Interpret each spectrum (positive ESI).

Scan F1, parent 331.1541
ms2 = {137.0596: (66, "C8H9O2+"), 149.0596: (19, "C9H9O2+"), 151.0753: (100, "C9H11O2+"), 163.0751: (25, "C10H11O2+"), 189.0908: (38, "C12H13O2+"), 227.1067: (36, "C15H15O2+"), 255.1013: (33, "C16H15O3+"), 285.1116: (22, "C17H17O4+"), 287.1277: (33, "C17H19O4+"), 331.1520: (26, "C19H23O5+ (precursor)")}
-> Ion formula C19H23O5+; adduct and structure open. (p = 1.00). RT = 3.6 min

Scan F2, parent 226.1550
ms2 = {86.0601: (5, "C4H8NO+"), 114.0549: (10, "C5H8NO2+"), 124.0505: (17, "C5H6N3O+"), 124.1121: (5, "C8H14N+"), 152.1069: (5, "C9H14NO+"), 156.1383: (100, "C9H18NO+"), 184.1331: (13, "C10H18NO2+"), 194.1286: (15, "C10H16N3O+"), 198.1599: (20, "C10H20N3O+"), 226.1553: (9, "C11H20N3O2+ (precursor)")}
-> Ion formula C11H20N3O2+; adduct and structure open. Likely class: Carboxylic acids and derivatives. (p = 0.99). RT = 3.7 min

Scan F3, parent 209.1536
ms2 = {69.0338: (62, "C4H5O+"), 71.0494: (48, "C4H7O+"), 93.0699: (48, "C7H9+"), 95.0855: (64, "C7H11+"), 107.0855: (48, "C8H11+"), 121.1011: (52, "C9H13+"), 123.0804: (100, "C8H11O+"), 125.0597: (95, "C7H9O2+"), 151.1117: (91, "C10H15O+"), 163.1117: (48, "C11H15O+")}
-> Likely formula C13H20O2 ([M+H]+, ion C13H21O2+). (p = 0.76). RT = 3.9 min.
Ranked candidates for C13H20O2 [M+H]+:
  0.13 CC(=O)C=CC12OC1(C)CCCC2(C)C
  0.05 hydroxy-beta-ionone, CC(=O)C=CC1=C(C)CC(O)CC1(C)C
  0.82 other

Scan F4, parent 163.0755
ms2 = {93.0699: (11, "C7H9+"), 103.0542: (7, "C8H7+"), 105.0335: (100, "C7H5O+"), 107.0855: (17, "C8H11+"), 117.0699: (17, "C9H9+"), 121.1011: 11, 131.0492: (16, "C9H7O+"), 145.0648: (22, "C10H9O+"), 145.1011: 11, 163.0754: (42, "C10H11O2+ (precursor)")}
-> Ion formula C10H11O2+; adduct and structure open. (p = 1.00). RT = 4.1 min

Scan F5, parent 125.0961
ms2 = {55.0183: (12, "C3H3O+"), 55.0547: (64, "C4H7+"), 69.0338: (18, "C4H5O+"), 69.0702: (17, "C5H9+"), 79.0544: (20, "C6H7+"), 81.0700: (34, "C6H9+"), 83.0492: (13, "C5H7O+"), 97.1012: (27, "C7H13+"), 107.0855: (22, "C8H11+"), 125.0961: (100, "C8H13O+ (precursor)")}
-> Ion formula C8H13O+; adduct and structure open. (p = 1.00). RT = 4.1 min

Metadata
Source given for the study: environmental samples
Acquired on: Q Exactive
Method: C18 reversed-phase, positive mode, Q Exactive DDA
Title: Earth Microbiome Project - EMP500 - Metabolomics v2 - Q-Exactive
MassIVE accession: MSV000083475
